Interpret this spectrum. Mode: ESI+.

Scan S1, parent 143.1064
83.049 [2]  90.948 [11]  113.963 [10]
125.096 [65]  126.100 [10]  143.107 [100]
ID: C8H15O2+; most likely C8H14O2 as [M+H]+. No structure assigned. tR 91 s.
Peaks:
m/z 143.107 C8H15O2+ precursor
m/z 125.096 C8H13O+ loss of H2O
Possible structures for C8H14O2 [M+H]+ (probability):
0.10 3a-methyl-2,3,5,6,7,7a-hexahydrofuro[3,2-b]pyran, CC12CCOC1CCCO2
0.06 3-ethyl-6-methyl-2,5-dioxabicyclo[2.2.1]heptane, CCC1OC2CC1OC2C
0.04 2-ethyl-2,5-dimethyloxolan-3-one, CCC1(C)OC(C)CC1=O
0.80 other

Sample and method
Organism or sample type: Homo sapiens
MS platform: maXis
Preparation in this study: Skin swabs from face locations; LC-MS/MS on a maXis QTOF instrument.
Material: facial skin swab
Treatment: Colgate facial cleanser
Time: day 1, 24 hours after first use
Dataset: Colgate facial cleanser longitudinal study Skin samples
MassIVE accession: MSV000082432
